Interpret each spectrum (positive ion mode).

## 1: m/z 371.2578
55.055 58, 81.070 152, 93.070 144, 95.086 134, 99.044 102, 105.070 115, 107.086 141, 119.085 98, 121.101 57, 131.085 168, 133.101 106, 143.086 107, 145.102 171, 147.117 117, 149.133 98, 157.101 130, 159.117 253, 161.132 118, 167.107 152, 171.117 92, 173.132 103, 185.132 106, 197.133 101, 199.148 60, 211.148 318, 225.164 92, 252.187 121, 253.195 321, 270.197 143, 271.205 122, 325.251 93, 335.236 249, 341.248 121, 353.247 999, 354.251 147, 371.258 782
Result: Level 3: related to the [M+H-2H2O]+ ion of Muricholic acid, CC(CCC(=O)O)C1CCC2C3C(O)C(O)C4CC(O)CCC4(C)C3CCC12C, with -H2 (-2.0157 Da). That gives C24H35O3+. The link is tentative. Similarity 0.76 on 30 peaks. RT = 217 s.
Annotated peaks: 55.055 C4H7+ | 81.070 C6H9+ | 93.070 C7H9+ | 95.086 C7H11+ | 99.044 C5H7O2+ | 105.070 C8H9+ | 107.086 C8H11+ | 119.085 C9H11+ | 121.101 C9H13+ | 131.085 C10H11+ | 133.101 C10H13+ | 143.086 C11H11+ | 145.102 C11H13+ | 147.117 C11H15+ | 149.133 C11H17+ | 157.101 C12H13+ | 159.117 C12H15+ | 161.132 C12H17+ | 171.117 C13H15+ | 173.132 C13H17+ | 185.132 C14H17+ | 197.133 C15H17+ | 199.148 C15H19+ | 211.148 C16H19+ | 225.164 C17H21+ | 252.187 C19H24+• | 253.195 C19H25+ | 335.236 C24H31O+ (2 H2O lost) | 353.247 C24H33O2+ (H2O lost) | 371.258 C24H35O3+ precursor

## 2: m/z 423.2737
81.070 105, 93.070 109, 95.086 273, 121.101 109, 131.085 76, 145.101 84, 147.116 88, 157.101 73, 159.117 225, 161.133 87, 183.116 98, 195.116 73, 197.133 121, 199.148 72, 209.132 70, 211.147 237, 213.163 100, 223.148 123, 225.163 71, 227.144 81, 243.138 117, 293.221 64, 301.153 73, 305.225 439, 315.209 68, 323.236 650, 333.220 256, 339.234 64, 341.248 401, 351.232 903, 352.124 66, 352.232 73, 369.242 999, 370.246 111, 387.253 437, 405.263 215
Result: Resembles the [M+H]+ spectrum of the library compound (CCC(CO)OC(=O)CCC(C)C1CCC2C3C(=O)CC4CC(O)CCC4(C)C3CC(=O)C12C, m/z 477.3211); the precursor differs by -C4H6. Ion C24H39O6+, neutral C24H38O6. Treat the relationship as a lead only. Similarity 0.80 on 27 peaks. RT = 230 s.
Annotated peaks: 93.070 C7H9+ | 95.086 C7H11+ | 131.085 C10H11+ | 145.101 C11H13+ | 147.116 C11H15+ | 157.101 C12H13+ | 159.117 C12H15+ | 183.116 C14H15+ | 195.116 C15H15+ | 197.133 C15H17+ | 199.148 C15H19+ | 209.132 C16H17+ | 211.147 C16H19+ | 223.148 C17H19+ | 323.236 C23H31O+ | 333.220 C24H29O+ (H10O5 lost) | 341.248 C23H33O2+ (CH6O4 lost) | 351.232 C24H31O2+ (H8O4 lost) | 369.242 C24H33O3+ (3 H2O lost) | 387.253 C24H35O4+ (2 H2O lost) | 405.263 C24H37O5+ (H2O lost)

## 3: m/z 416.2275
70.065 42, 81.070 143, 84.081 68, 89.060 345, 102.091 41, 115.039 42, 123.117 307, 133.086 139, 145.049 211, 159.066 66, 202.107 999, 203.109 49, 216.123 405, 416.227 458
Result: Ion C20H34NO8+, likely [M+H]+ of C20H33NO8; structure open. Confidence 0.93. RT = 159 s.
Annotated peaks: 70.065 C4H8N+ | 81.070 C6H9+ | 84.081 C5H10N+ | 89.060 C4H9O2+ | 102.091 C5H12NO+ | 115.039 C5H7O3+ | 123.117 C9H15+ | 133.086 C6H13O3+ | 145.049 C6H9O4+ | 159.066 C7H11O4+ | 202.107 C9H16NO4+ | 216.123 C10H18NO4+ | 416.227 C20H34NO8+ precursor

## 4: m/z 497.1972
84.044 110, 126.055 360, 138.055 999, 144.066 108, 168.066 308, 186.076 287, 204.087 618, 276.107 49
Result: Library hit: (NAG)(NAM)-None; C19H32N2O13; [M+H]+; CC(=O)NC1C(OC2C(CO)OC(O)C(NC(C)=O)C2OC(C)C(=O)O)OC(CO)C(O)C1O. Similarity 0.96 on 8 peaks. RT = 24 s.
Annotated peaks: 84.044 C4H6NO+ | 126.055 C6H8NO2+ | 138.055 C7H8NO2+ | 144.066 C6H10NO3+ | 168.066 C8H10NO3+ | 186.076 C8H12NO4+ | 204.087 C8H14NO5+ HexNAc oxonium | 276.107 C11H18NO7+

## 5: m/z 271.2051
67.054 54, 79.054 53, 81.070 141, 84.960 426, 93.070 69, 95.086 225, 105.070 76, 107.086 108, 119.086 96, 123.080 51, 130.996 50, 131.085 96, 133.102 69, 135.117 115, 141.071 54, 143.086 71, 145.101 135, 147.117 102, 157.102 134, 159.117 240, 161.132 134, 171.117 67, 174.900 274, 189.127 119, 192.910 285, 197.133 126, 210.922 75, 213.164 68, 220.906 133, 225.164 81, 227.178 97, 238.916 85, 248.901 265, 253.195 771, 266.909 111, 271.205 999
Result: The ion is C19H27O+. Confidence 0.98. RT = 202 s.
Annotated peaks: 67.054 C5H7+ | 79.054 C6H7+ | 81.070 C6H9+ | 93.070 C7H9+ | 95.086 C7H11+ | 105.070 C8H9+ | 107.086 C8H11+ | 119.086 C9H11+ | 123.080 C8H11O+ | 131.085 C10H11+ | 135.117 C10H15+ | 141.071 C11H9+ | 143.086 C11H11+ | 145.101 C11H13+ | 147.117 C11H15+ | 157.102 C12H13+ | 159.117 C12H15+ | 161.132 C12H17+ | 171.117 C13H15+ | 189.127 C13H17O+ (C6H10 lost) | 197.133 C15H17+ (C4H10O lost) | 213.164 C16H21+ (C3H6O lost) | 225.164 C17H21+ (C2H6O lost) | 253.195 C19H25+ (H2O lost) | 271.205 C19H27O+ precursor

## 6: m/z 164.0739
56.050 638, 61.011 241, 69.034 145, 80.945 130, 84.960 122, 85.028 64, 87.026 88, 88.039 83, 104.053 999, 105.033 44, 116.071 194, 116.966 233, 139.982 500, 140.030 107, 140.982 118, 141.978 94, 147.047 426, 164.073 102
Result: The ion is C6H14NO2S+. Confidence 1.00. RT = 28 s.
Annotated peaks: 56.050 C3H6N+ | 61.011 C2H5S+ | 69.034 C4H5O+ (C2H9NOS lost) | 85.028 C4H5O2+ (C2H9NS lost) | 87.026 C4H7S+ (C2H7NO2 lost) | 88.039 C3H6NO2+ (C3H8S lost) | 104.053 C4H10NS+ (C2H4O2 lost) | 116.071 C5H10NO2+ (CH4S lost) | 147.047 C6H11O2S+ (NH3 lost) | 164.073 C6H14NO2S+ precursor

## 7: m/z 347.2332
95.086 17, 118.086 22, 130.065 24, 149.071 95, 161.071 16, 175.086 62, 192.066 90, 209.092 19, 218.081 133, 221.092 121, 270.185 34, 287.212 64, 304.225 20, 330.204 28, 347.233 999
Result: Ion C20H31N2O3+, likely [M+H]+ of C20H30N2O3; structure open. Confidence 0.86. RT = 301 s.
Annotated peaks: 95.086 C7H11+ | 118.086 C5H12NO2+ | 130.065 C9H8N+ | 149.071 C8H9N2O+ | 161.071 C9H9N2O+ | 175.086 C10H11N2O+ | 192.066 C10H10NO3+ | 209.092 C10H13N2O3+ | 218.081 C12H12NO3+ | 221.092 C11H13N2O3+ | 270.185 C18H24NO+ (C2H7NO2 lost) | 287.212 C18H27N2O+ (C2H4O2 lost) | 347.233 C20H31N2O3+ precursor

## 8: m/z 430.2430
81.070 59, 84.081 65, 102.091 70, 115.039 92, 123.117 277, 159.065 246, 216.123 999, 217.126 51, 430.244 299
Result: The ion is C21H36NO8+. Likely class: Carboxylic acids and derivatives. Confidence 0.99. RT = 187 s.
Annotated peaks: 81.070 C6H9+ | 84.081 C5H10N+ | 102.091 C5H12NO+ | 115.039 C5H7O3+ | 123.117 C9H15+ | 159.065 C7H11O4+ | 216.123 C10H18NO4+ | 430.244 C21H36NO8+ precursor

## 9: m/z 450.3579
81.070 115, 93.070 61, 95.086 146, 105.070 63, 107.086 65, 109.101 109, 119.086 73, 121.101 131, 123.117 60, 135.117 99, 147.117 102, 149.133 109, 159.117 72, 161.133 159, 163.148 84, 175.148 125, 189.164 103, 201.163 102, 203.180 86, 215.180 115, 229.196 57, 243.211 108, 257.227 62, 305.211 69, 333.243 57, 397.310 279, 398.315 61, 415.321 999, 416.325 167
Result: The ion is C27H48NO4+. Confidence 0.99. RT = 299 s.
Annotated peaks: 81.070 C6H9+ | 93.070 C7H9+ | 95.086 C7H11+ | 105.070 C8H9+ | 107.086 C8H11+ | 109.101 C8H13+ | 119.086 C9H11+ | 121.101 C9H13+ | 123.117 C9H15+ | 135.117 C10H15+ | 147.117 C11H15+ | 149.133 C11H17+ | 159.117 C12H15+ | 161.133 C12H17+ | 163.148 C12H19+ | 175.148 C13H19+ | 189.164 C14H21+ | 201.163 C15H21+ | 203.180 C15H23+ | 215.180 C16H23+ | 243.211 C18H27+ | 257.227 C19H29+ | 305.211 C19H29O3+ | 333.243 C21H33O3+ | 397.310 C27H41O2+ (2 H2O + NH3 lost) | 415.321 C27H43O3+ (H2O + NH3 lost)

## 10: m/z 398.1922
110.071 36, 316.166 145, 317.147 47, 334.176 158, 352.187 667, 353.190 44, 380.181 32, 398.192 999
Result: Ion formula probably C18H28N3O7+. Confidence 0.64. RT = 135 s.
Annotated peaks: 110.071 C5H8N3+ | 316.166 C17H22N3O3+ (CH6O4 lost) | 334.176 C17H24N3O4+ (CH2O2 + H2O lost) | 352.187 C17H26N3O5+ (CH2O2 lost) | 380.181 C18H26N3O6+ (H2O lost) | 398.192 C18H28N3O7+ precursor

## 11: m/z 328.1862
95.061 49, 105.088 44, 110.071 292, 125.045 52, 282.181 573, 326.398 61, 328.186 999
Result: Ion formula probably C15H26N3O5+. Confidence 0.51. RT = 72 s.
Annotated peaks: 95.061 C5H7N2+ | 110.071 C5H8N3+ | 125.045 C3H9O5+ | 282.181 C14H24N3O3+ (CH2O2 lost) | 328.186 C15H26N3O5+ precursor

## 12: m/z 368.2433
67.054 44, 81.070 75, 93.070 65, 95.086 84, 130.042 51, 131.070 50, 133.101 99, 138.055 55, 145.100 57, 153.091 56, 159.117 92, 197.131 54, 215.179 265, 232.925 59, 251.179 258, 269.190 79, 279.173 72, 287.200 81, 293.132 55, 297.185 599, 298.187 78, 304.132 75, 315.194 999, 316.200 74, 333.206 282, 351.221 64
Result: Ion C20H34NO5+, likely [M+NH4]+ of C20H30O5; structure open. Confidence 0.97. RT = 210 s.
Annotated peaks: 67.054 C5H7+ | 81.070 C6H9+ | 93.070 C7H9+ | 95.086 C7H11+ | 131.070 C6H11O3+ | 133.101 C10H13+ | 153.091 C9H13O2+ | 159.117 C12H15+ | 215.179 C16H23+ | 251.179 C19H23+ | 269.190 C19H25O+ (CH9NO4 lost) | 287.200 C19H27O2+ (CH7NO3 lost) | 297.185 C20H25O2+ (H9NO3 lost) | 315.194 C20H27O3+ (2 H2O + NH3 lost) | 333.206 C20H29O4+ (H2O + NH3 lost)

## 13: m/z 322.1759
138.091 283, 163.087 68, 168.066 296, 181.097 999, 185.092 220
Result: Level 4: C16H23N3O4 | [M+H]+. RT = 129 s.
Annotated peaks: 138.091 C8H12NO+ | 163.087 C9H11N2O+ | 168.066 C8H10NO3+ | 181.097 C9H13N2O2+ | 185.092 C8H13N2O3+

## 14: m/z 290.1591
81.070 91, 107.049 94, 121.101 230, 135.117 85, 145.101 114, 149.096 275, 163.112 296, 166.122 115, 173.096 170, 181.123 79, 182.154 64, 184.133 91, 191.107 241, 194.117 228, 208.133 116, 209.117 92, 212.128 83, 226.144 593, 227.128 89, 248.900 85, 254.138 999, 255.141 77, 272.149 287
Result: Best formula C13H23NO6 as [M+H]+; not identified further. RT = 168 s.
Annotated peaks: 81.070 C6H9+ | 107.049 C7H7O+ | 121.101 C9H13+ | 135.117 C10H15+ | 145.101 C11H13+ | 149.096 C10H13O+ | 163.112 C11H15O+ | 166.122 C10H16NO+ | 173.096 C12H13O+ | 181.123 C11H17O2+ | 182.154 C11H20NO+ | 184.133 C10H18NO2+ | 191.107 C12H15O2+ (CH9NO4 lost) | 194.117 C11H16NO2+ (C2H8O4 lost) | 208.133 C12H18NO2+ (CH6O4 lost) | 209.117 C12H17O3+ (CH7NO3 lost) | 212.128 C11H18NO3+ (C2H6O3 lost) | 226.144 C12H20NO3+ (CH2O2 + H2O lost) | 227.128 C12H19O4+ (CH5NO2 lost) | 254.138 C13H20NO4+ (2 H2O lost) | 272.149 C13H22NO5+ (H2O lost)

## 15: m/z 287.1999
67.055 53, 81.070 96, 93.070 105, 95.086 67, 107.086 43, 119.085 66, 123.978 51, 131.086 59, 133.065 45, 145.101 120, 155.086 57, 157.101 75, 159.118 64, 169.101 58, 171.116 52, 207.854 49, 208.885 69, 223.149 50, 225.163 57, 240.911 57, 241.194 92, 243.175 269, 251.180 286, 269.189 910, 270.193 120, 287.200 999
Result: The ion is C19H27O2+. Confidence 0.99. RT = 139 s.
Annotated peaks: 67.055 C5H7+ | 81.070 C6H9+ | 93.070 C7H9+ | 95.086 C7H11+ | 107.086 C8H11+ | 119.085 C9H11+ | 131.086 C10H11+ | 133.065 C9H9O+ | 145.101 C11H13+ | 155.086 C12H11+ | 157.101 C12H13+ | 159.118 C12H15+ | 169.101 C13H13+ | 171.116 C13H15+ | 223.149 C17H19+ (C2H8O2 lost) | 225.163 C17H21+ (C2H6O2 lost) | 243.175 C17H23O+ (C2H4O lost) | 251.180 C19H23+ (2 H2O lost) | 269.189 C19H25O+ (H2O lost) | 287.200 C19H27O2+ precursor
Candidates, with the chance of each: CC12CCC3C(=CC=C4CC(O)CC(O)C43C)C1CCC2O as [M+H-H2O]+ (0.09) | CC12CCC3C(CC=C4CC(O)CCC43C)C1=CCC2=O as [M+H]+ (0.03) | none of these (0.88)

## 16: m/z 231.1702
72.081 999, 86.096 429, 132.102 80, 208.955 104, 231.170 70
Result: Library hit: ValylIsoleucine; C11H22N2O3; [M+H]+; CCC(C)C(NC(=O)C(N)C(C)C)C(=O)O. Regioisomers cannot be ruled out by MS2. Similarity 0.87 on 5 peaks. RT = 47 s.
Annotated peaks: 72.081 C4H10N+ | 86.096 C5H12N+ | 132.102 C6H14NO2+ (C5H9NO lost) | 231.170 C11H23N2O3+ precursor

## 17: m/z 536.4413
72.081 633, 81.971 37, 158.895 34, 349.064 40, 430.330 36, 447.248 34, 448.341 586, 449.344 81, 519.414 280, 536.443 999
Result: The ion is C31H58N3O4+. Confidence 1.00. RT = 200 s.
Annotated peaks: 72.081 C4H10N+ | 448.341 C27H46NO4+ (C4H12N2 lost) | 519.414 C31H55N2O4+ (NH3 lost) | 536.443 C31H58N3O4+ precursor

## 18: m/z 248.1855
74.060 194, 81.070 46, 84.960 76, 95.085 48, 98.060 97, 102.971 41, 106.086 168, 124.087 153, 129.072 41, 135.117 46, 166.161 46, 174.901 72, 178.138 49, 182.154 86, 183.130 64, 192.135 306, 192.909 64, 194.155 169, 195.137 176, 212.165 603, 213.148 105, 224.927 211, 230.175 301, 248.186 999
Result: Ion C12H26NO4+, likely [M+H]+ of C12H25NO4; structure open. Confidence 0.77. RT = 135 s.
Annotated peaks: 74.060 C3H8NO+ | 81.070 C6H9+ | 95.085 C7H11+ | 98.060 C5H8NO+ | 106.086 C4H12NO2+ | 135.117 C10H15+ | 182.154 C11H20NO+ (CH6O3 lost) | 194.155 C12H20NO+ (3 H2O lost) | 195.137 C12H19O2+ (2 H2O + NH3 lost) | 212.165 C12H22NO2+ (2 H2O lost) | 213.148 C12H21O3+ (H2O + NH3 lost) | 230.175 C12H24NO3+ (H2O lost) | 248.186 C12H26NO4+ precursor
Candidates for C12H25NO4 [M+H]+, with the chance of each: CCCCCCC(O)C1NC(CO)C(O)C1O (0.08) | 2-hexyl-6-(hydroxymethyl)piperidine-3,4,5-triol, CCCCCCC1NC(CO)C(O)C(O)C1O (0.05) | none of these (0.87)

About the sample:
Sample origin: Mus musculus
Mass spectrometer: Q Exactive
Preparation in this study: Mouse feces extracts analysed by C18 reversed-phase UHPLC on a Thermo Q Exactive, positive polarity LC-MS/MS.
Sample metadata: genotype: Fpr1 knockout; material: feces; medium: low-fat diet
Title: SEED - Fpr1
Keywords: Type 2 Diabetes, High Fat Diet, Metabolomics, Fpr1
